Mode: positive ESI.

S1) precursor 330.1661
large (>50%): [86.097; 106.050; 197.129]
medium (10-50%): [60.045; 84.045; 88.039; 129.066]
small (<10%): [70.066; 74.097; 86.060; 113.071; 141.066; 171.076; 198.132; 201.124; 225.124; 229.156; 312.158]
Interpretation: Fragment formulas: 197.129 C10H17N2O2+, 106.050 C3H8NO3+, 86.097 C5H12N+. Ion formula C14H24N3O6+; adduct and structure open. Class: Carboxylic acids and derivatives. Elutes at 1.4 min.
Chance of each structure: Glu-Leu-Ser, CC(C)CC(NC(=O)C(N)CCC(=O)O)C(=O)NC(CO)C(=O)O as [M+H-H2O]+ (0.12) | CC(C)CC(NC(=O)C1CCC(=O)N1)C(=O)NC(CO)C(=O)O as [M+H]+ (in silico) (0.07) | Glu-Ile-Ser, CCC(C)C(NC(=O)C(N)CCC(=O)O)C(=O)NC(CO)C(=O)O as [M+H-H2O]+ (0.04) | not listed (0.77)

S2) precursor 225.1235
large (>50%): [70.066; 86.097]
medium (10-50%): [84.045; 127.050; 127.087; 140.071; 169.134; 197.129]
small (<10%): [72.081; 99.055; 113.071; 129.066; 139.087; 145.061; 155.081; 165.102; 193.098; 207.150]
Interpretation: Ion formula C11H17N2O3+; adduct and structure open. Elutes at 1.5 min.

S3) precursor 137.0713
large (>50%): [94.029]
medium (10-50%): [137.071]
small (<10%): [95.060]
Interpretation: Ion formula C7H9N2O+; adduct and structure open. Elutes at 1.5 min.

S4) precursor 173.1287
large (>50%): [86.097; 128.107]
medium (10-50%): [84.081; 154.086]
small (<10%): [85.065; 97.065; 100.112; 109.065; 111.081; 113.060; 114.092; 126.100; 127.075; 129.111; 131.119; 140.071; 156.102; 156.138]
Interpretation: Ion formula C8H17N2O2+; adduct and structure open. Class: Carboxylic acids and derivatives. Elutes at 1.5 min.
Chance of each structure for C8H16N2O2 [M+H]+: N-(5-formamidopentyl)acetamide, CC(=O)NCCCCCNC=O (in silico) (0.11) | 2-acetamido-4-methylpentanamide, CC(=O)NC(CC(C)C)C(N)=O (0.04) | not listed (0.85)

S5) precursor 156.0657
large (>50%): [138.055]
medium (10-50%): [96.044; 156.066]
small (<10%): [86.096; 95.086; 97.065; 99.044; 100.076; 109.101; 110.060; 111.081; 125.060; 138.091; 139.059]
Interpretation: C7H10NO3+; most likely C7H9NO3 as [M+H]+. No structure assigned. Elutes at 1.8 min.
Chance of each structure for C7H9NO3 [M+H]+: 3-(5-oxo-1,2-dihydropyrrol-4-yl)propanoic acid, O=C(O)CCC1=CCNC1=O (0.21) | 3-(5-methyl-1,3-oxazol-4-yl)propanoic acid, Cc1ocnc1CCC(=O)O (0.05) | not listed (0.74)

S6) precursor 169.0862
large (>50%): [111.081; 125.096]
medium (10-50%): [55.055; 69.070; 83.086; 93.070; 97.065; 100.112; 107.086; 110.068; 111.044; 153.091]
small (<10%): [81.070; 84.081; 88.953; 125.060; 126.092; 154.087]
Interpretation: Ion formula C9H13O3+; adduct and structure open. Elutes at 1.8 min.

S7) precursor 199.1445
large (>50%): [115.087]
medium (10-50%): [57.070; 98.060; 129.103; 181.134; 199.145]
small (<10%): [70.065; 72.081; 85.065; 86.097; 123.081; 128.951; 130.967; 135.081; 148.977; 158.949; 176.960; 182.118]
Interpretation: Ion formula C10H19N2O2+; adduct and structure open. Elutes at 1.8 min.

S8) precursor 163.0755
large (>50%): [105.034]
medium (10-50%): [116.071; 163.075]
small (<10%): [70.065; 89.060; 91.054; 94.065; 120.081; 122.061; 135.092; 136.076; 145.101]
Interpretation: C10H11O2+; most likely C10H10O2 as [M+H]+. No structure assigned. Elutes at 1.9 min.
Chance of each structure for C10H10O2 [M+H]+: Allyl benzoate, C=CCOC(=O)c1ccccc1 (0.39) | Benzoylacetone, CC(=O)CC(=O)c1ccccc1 (0.16) | oxetan-2-yl(phenyl)methanone, O=C(c1ccccc1)C1CCO1 (0.08) | not listed (0.37)

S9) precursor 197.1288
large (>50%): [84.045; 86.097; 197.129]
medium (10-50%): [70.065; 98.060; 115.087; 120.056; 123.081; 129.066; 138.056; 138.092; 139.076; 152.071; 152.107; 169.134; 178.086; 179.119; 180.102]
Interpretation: Ion formula C10H17N2O2+; adduct and structure open. Elutes at 1.9 min.

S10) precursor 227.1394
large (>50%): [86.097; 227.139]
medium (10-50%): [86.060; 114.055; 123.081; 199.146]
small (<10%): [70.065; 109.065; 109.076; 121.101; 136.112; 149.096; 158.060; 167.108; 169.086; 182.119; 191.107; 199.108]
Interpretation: C11H19N2O3+; most likely C11H18N2O3 as [M+H]+. No structure assigned. Elutes at 1.9 min.
Chance of each structure for C11H18N2O3 [M+H]+: CC(C)CC1NC(=O)C2C(O)CCN2C1=O (0.26) | cyclo(L-Leu-L-4-Hyp), CC(C)CC1NC(=O)C2CC(O)CN2C1=O (0.15) | CCC(C)C1NC(=O)C2CC(O)CN2C1=O (0.06) | CCC(C)C1NC(=O)C2C(O)CCN2C1=O (0.05) | CC(C)CC1N=C(O)C2CCC(O)N2C1=O (0.05) | not listed (0.43)

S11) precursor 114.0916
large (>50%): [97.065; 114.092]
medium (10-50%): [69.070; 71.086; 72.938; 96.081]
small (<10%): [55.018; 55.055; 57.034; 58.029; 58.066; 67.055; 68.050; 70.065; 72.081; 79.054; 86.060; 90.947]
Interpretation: Ion formula C6H12NO+; adduct and structure open. Elutes at 2.1 min.

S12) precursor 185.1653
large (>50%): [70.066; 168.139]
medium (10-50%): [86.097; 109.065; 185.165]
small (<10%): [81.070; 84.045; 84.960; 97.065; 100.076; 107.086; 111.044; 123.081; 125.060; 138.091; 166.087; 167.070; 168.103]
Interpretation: Ion formula C10H21N2O+; adduct and structure open. Elutes at 2.1 min.

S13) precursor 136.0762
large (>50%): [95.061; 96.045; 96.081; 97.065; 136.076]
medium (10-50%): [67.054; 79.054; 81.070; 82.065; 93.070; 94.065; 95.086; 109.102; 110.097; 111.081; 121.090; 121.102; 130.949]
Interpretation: Ion formula C8H10NO+; adduct and structure open. Elutes at 2.1 min.

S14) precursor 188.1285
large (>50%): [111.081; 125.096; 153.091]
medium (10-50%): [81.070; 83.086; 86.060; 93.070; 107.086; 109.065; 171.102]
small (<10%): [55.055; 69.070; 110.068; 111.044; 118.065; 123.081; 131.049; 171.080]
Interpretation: C9H18NO3+; most likely C9H14O3 as [M+NH4]+. No structure assigned. Elutes at 2.1 min.
Chance of each structure for C9H14O3 [M+NH4]+: 5-acetyl-4,4,5-trimethyloxolan-2-one, CC(=O)C1(C)OC(=O)CC1(C)C (0.06) | 7-acetyl-7-methyloxepan-2-one, CC(=O)C1(C)CCCCC(=O)O1 (0.04) | not listed (0.90)

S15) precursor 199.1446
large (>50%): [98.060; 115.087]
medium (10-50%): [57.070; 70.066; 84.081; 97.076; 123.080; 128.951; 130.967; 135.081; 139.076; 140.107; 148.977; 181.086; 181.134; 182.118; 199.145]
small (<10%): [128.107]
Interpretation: Ion formula C10H19N2O2+; adduct and structure open. Elutes at 2.2 min.

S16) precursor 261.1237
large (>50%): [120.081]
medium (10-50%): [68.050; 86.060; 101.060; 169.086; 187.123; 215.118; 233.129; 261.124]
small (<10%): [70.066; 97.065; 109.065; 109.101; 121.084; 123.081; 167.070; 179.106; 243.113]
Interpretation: Main product ions: 120.081 C8H10N+, 86.060 C4H8NO+. Ion formula C14H17N2O3+; adduct and structure open. Elutes at 2.2 min.

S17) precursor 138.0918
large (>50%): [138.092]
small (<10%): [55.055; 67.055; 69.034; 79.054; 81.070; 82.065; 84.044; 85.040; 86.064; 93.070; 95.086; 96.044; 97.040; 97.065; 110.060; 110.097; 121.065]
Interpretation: Fragment formulas: 110.060 C6H8NO+, 95.086 C7H11+. Tentative composition C8H12NO+. Elutes at 2.2 min.

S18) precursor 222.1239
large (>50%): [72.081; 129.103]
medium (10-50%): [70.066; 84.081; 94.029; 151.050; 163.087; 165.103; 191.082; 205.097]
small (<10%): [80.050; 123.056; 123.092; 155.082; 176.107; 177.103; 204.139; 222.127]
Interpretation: C11H16N3O2+; most likely C11H15N3O2 as [M+H]+. No structure assigned. Elutes at 2.2 min.

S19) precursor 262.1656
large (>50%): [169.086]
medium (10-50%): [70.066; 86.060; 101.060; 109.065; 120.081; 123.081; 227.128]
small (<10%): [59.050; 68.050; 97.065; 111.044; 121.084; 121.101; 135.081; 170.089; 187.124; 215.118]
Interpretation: Ion formula C12H24NO5+; adduct and structure open. Elutes at 2.2 min.

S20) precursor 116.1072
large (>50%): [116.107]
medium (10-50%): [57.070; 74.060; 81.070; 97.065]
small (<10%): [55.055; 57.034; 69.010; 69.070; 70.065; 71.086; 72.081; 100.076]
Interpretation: Fragments: 74.060 C3H8NO+, 57.070 C4H9+. Ion formula C6H14NO+; adduct and structure open. Elutes at 2.2 min.

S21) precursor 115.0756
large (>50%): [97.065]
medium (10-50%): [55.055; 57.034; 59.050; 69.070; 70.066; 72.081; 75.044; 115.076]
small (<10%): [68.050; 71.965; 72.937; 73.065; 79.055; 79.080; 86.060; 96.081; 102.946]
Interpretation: Fragment formulas: 97.065 C6H9O+, 57.034 C3H5O+, 55.055 C4H7+. Level 4: C6H11O2+. Elutes at 2.3 min.

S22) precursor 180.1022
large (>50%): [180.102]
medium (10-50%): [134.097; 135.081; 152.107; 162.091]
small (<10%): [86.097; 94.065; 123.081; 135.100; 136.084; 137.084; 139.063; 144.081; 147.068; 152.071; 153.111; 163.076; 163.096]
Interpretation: C10H14NO2+; most likely C10H13NO2 as [M+H]+. No structure assigned. Elutes at 2.3 min.

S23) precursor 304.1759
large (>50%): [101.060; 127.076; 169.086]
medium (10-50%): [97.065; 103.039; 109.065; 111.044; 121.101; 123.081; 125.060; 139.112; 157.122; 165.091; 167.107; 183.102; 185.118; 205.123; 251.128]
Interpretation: C14H26NO6+; most likely C14H22O6 as [M+NH4]+. No structure assigned. Elutes at 2.4 min.

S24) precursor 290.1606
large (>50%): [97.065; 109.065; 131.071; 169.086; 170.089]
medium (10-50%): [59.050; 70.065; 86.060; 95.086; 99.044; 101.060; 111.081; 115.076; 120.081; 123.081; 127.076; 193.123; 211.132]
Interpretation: Fragment formulas: 169.086 C9H13O3+, 131.071 C6H11O3+, 109.065 C7H9O+, 97.065 C6H9O+. Ion formula C13H24NO6+; adduct and structure open. Elutes at 2.4 min.

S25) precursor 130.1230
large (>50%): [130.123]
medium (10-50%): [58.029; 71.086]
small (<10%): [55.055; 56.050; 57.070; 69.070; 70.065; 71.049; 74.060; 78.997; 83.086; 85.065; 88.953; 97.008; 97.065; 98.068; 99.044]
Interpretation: C7H16NO+; most likely C7H15NO as [M+H]+. No structure assigned. Elutes at 2.4 min.
Chance of each structure for C7H15NO [M+H]+: N,3-dimethylpentanamide, CCC(C)CC(=O)NC (0.10) | not listed (0.90)

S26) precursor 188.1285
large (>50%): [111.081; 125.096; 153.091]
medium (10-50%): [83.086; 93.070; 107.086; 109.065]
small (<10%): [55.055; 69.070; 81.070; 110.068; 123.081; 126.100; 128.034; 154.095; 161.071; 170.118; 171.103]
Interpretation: Ion formula C9H18NO3+; adduct and structure open. Elutes at 2.5 min.

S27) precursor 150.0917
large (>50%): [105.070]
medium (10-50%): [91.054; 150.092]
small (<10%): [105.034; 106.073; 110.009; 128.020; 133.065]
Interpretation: Fragments: 105.070 C8H9+, 91.054 C7H7+. Ion formula C9H12NO+; adduct and structure open. Class: Benzene and substituted derivatives. Elutes at 2.6 min.

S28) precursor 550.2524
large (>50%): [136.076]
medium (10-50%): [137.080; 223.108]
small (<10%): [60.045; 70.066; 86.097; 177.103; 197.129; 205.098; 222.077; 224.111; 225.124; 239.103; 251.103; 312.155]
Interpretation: Ion formula C25H36N5O9+; adduct and structure open. Elutes at 2.6 min.

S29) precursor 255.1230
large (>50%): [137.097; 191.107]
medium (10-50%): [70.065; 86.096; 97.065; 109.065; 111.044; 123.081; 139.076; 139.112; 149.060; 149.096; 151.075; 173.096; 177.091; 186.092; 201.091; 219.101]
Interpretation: Assigned ions: 191.107 C12H15O2+, 137.097 C9H13O+, 111.044 C6H7O2+. Formula only (level 4): ion C13H19O5+; adduct uncertain. Elutes at 2.6 min.

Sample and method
Sample origin: Homo sapiens
MS platform: Q Exactive
Study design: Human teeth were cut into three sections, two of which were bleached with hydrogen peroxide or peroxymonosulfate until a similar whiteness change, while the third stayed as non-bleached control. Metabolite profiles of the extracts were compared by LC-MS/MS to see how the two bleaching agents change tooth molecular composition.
Treatment: peroxymonosulfate bleaching
Method: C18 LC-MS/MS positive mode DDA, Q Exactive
Material: tooth crown (enamel and dentin)
Data set: phase 3 300 human teeth samples
Accession: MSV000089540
